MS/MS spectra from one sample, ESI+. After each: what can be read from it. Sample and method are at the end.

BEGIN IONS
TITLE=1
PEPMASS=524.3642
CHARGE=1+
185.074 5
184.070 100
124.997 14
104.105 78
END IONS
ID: Fragments are those of a lysophosphatidylcholine. Mass fits LPC 18:0, C26H54NO7P, as [M+H]+. Eluted at 10.6 min. Energy setting: 39.
Assigned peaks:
- 104.105 = C5H14NO+

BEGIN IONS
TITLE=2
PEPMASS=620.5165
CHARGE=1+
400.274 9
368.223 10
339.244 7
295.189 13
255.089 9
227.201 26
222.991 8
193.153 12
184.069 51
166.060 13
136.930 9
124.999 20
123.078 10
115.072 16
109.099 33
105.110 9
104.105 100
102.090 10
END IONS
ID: Not annotated. Eluted at 10.7 min. Energy setting: 47.

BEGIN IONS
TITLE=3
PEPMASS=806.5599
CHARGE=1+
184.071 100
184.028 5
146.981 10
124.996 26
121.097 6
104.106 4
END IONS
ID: Ion C46H81NO8P+, likely [M+H]+ of C46H80NO8P; structure open. Likely class: Glycerophospholipids. Eluted at 11.1 min. Energy setting: 62.
Assigned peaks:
- 184.071 = C5H15NO4P+

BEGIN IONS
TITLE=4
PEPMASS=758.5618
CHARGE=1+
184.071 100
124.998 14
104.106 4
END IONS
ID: Fragments are those of a phosphatidylcholine. Mass fits PC 34:2, C42H80NO8P, as [M+H]+. Only the total of carbons and double bonds is known. Eluted at 11.4 min. Energy setting: 58.
Assigned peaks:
- 184.071 = C9H12O4+•
- 104.106 = C5H14NO+

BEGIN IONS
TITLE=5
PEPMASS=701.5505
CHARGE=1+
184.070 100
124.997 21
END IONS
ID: sphingomyelin; SM 34:2;O2; C39H77N2O6P; [M+H]+. Eluted at 10.7 min. Energy setting: 54.
Assigned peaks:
- 124.997 = C4HN2O3+

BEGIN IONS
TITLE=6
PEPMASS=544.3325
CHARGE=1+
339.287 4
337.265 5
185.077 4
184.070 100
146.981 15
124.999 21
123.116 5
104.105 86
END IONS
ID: Composition C26H52NNaO7P+; not identified further. Likely class: Glycerophospholipids. This ion alone may not settle the call. Eluted at 10.1 min. Energy setting: 41.
Assigned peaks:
- 146.981 = C2H5NaO4P+
- 123.116 = C9H15+

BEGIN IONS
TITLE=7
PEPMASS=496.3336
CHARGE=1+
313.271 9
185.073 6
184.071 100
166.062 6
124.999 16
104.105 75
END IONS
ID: Level 3: LPC 16:0 | C24H50NO7P | [M+H]+. Eluted at 10.6 min. Energy setting: 37.
Assigned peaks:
- 313.271 = C19H37O3+
- 184.071 = C9H12O4+•
- 166.062 = C5H13NO3P+
- 124.999 = C2H6O4P+
- 104.105 = C5H14NO+

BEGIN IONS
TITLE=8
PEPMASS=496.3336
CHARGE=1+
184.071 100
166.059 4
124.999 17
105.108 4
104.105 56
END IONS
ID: [M+H]+ of LPC 16:0, C24H50NO7P (rule-based lipid annotation). Eluted at 10.5 min. Energy setting: 37.
Assigned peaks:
- 184.071 = C9H12O4+•
- 124.999 = C2H6O4P+
- 104.105 = C5H14NO+

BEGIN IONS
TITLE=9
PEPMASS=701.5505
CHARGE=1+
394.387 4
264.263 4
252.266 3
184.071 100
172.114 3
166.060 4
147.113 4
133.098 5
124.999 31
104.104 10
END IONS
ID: Level 3: SM 34:2;O2 | C39H77N2O6P | [M+H]+. Eluted at 11.1 min. Energy setting: 54.
Assigned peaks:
- 124.999 = C2H6O4P+

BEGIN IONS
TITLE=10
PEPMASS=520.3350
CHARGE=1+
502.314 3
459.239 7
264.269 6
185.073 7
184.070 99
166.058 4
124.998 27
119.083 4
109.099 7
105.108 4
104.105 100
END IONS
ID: lysophosphatidylcholine; LPC 18:2; C26H50NO7P; [M+H]+. Double-bond position and branching are not determined. Eluted at 10.8 min. Energy setting: 39.
Assigned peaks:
- 104.105 = C5H14NO+

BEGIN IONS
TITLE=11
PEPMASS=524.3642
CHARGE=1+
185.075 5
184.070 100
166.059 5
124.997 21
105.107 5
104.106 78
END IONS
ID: [M+H]+ of LPC 18:0, C26H54NO7P (rule-based lipid annotation). Eluted at 10.2 min. Energy setting: 39.
Assigned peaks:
- 184.070 = C9H12O4+•
- 104.106 = C5H14NO+

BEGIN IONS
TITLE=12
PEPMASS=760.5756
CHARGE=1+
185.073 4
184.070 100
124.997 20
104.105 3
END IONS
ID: Fragments are those of a phosphatidylcholine. Mass fits PC 34:1, C42H82NO8P, as [M+H]+. Eluted at 11.9 min. Energy setting: 58.

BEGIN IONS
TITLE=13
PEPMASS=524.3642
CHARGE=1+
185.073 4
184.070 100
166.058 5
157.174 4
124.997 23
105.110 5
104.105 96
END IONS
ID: Level 3: LPC 18:0 | C26H54NO7P | [M+H]+. Eluted at 11.2 min. Energy setting: 39.
Assigned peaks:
- 184.070 = C9H12O4+•

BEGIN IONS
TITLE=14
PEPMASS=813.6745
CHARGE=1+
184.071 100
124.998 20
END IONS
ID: Lipid: SM 42:2;O2 (C47H93N2O6P, [M+H]+). Eluted at 11.7 min. Energy setting: 63.
Assigned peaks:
- 184.071 = C5H15NO4P+
- 124.998 = C2H6O4P+

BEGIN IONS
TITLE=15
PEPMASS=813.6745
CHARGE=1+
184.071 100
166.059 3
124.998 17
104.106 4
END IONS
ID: SM 42:2;O2, C47H93N2O6P, [M+H]+; sphingomyelin by its class-specific fragments. Eluted at 11.5 min. Energy setting: 63.
Assigned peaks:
- 184.071 = C5H15NO4P+

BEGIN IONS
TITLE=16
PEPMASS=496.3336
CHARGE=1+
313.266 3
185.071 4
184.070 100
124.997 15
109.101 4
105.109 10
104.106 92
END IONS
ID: [M+H]+ of LPC 16:0, C24H50NO7P (rule-based lipid annotation). Eluted at 11.0 min. Energy setting: 37.
Assigned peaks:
- 104.106 = C5H14NO+

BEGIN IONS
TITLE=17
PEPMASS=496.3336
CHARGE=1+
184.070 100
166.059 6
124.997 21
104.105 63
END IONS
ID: Fragments are those of a lysophosphatidylcholine. Mass fits LPC 16:0, C24H50NO7P, as [M+H]+. Eluted at 11.3 min. Energy setting: 37.
Assigned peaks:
- 104.105 = C5H14NO+

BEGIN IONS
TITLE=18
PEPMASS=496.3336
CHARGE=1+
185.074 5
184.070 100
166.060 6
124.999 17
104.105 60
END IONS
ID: Fragments are those of a lysophosphatidylcholine. Mass fits LPC 16:0, C24H50NO7P, as [M+H]+. Eluted at 10.3 min. Energy setting: 37.
Assigned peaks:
- 184.070 = C9H12O4+•
- 124.999 = C2H6O4P+
- 104.105 = C5H14NO+

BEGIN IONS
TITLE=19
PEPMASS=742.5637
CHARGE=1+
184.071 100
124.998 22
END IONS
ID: Composition C42H81NO7P+; not identified further. Likely class: Glycerophospholipids. Eluted at 11.3 min. Energy setting: 57.
Assigned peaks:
- 184.071 = C9H12O4+•
- 124.998 = C2H6O4P+

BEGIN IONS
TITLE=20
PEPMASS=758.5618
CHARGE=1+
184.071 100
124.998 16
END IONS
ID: PC 34:2, C42H80NO8P, [M+H]+; phosphatidylcholine by its class-specific fragments. Eluted at 10.9 min. Energy setting: 58.
Assigned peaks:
- 184.071 = C5H15NO4P+
- 124.998 = C2H6O4P+

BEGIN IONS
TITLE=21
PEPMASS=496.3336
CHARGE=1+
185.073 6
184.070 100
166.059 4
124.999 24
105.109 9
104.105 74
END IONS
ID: Fragments are those of a lysophosphatidylcholine. Mass fits LPC 16:0, C24H50NO7P, as [M+H]+. The spectrum gives chain length, not branching or attachment site. Eluted at 11.7 min. Energy setting: 37.
Assigned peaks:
- 124.999 = C2H6O4P+
- 104.105 = C5H14NO+

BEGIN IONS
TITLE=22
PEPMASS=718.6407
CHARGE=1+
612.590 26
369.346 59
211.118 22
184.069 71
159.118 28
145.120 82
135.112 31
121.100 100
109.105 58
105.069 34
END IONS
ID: Level 3: CE 22:4 | C49H80O2 | [M+NH4]+. Eluted at 12.0 min. Energy setting: 55.
Assigned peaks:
- 145.120 = C8H17O2+
- 121.100 = C9H13+
- 105.069 = C8H9+

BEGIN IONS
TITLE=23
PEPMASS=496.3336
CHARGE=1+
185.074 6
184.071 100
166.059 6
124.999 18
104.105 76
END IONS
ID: Lipid: LPC 16:0 (C24H50NO7P, [M+H]+). The spectrum gives chain length, not branching or attachment site. Eluted at 10.2 min. Energy setting: 37.
Assigned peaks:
- 184.071 = C9H12O4+•
- 124.999 = C2H6O4P+
- 104.105 = C5H14NO+

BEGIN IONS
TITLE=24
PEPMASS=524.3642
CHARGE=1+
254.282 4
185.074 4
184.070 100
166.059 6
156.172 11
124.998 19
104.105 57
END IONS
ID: lysophosphatidylcholine; LPC 18:0; C26H54NO7P; [M+H]+. Eluted at 11.5 min. Energy setting: 39.
Assigned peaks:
- 184.070 = C9H12O4+•
- 124.998 = C2H6O4P+
- 104.105 = C5H14NO+

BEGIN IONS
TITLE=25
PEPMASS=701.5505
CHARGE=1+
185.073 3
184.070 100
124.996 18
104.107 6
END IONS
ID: sphingomyelin; SM 34:2;O2; C39H77N2O6P; [M+H]+. Eluted at 10.9 min. Energy setting: 54.
Assigned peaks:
- 124.996 = C4HN2O3+
- 104.107 = C5H14NO+

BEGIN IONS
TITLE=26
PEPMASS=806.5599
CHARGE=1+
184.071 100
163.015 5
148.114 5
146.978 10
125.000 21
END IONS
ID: Composition C46H81NO8P+; not identified further. Likely class: Glycerophospholipids. Eluted at 11.0 min. Energy setting: 62.
Assigned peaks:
- 184.071 = C9H12O4+•
- 163.015 = C5H8O4P+
- 125.000 = C2H6O4P+

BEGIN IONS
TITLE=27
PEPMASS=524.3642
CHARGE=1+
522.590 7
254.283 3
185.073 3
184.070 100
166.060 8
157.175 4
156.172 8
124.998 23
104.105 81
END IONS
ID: Lipid: LPC 18:0 (C26H54NO7P, [M+H]+). Eluted at 11.4 min. Energy setting: 39.
Assigned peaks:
- 156.172 = C10H22N+
- 124.998 = C2H6O4P+
- 104.105 = C5H14NO+

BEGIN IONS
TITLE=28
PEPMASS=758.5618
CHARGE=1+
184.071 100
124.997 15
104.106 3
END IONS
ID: Level 3: PC 34:2 | C42H80NO8P | [M+H]+. Eluted at 11.2 min. Energy setting: 58.
Assigned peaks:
- 184.071 = C5H15NO4P+

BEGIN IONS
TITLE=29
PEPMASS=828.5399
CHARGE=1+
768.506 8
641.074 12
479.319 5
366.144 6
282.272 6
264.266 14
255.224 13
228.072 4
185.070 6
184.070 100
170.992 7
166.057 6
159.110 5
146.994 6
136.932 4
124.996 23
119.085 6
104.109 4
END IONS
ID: Composition C46H80NNaO8P+; not identified further. Likely class: Glycerophospholipids. This ion alone may not settle the call. Eluted at 10.9 min. Energy setting: 64.
Assigned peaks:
- 264.266 = C18H34N+
- 119.085 = C9H11+

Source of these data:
Species: Homo sapiens
MS platform: Agilent 6550 QTOF
This injection: method: RPLC positive mode; material: follicular fluid; clinical group: unexplained infertility; sample source: Follicular fluid; fertility status: UI
Data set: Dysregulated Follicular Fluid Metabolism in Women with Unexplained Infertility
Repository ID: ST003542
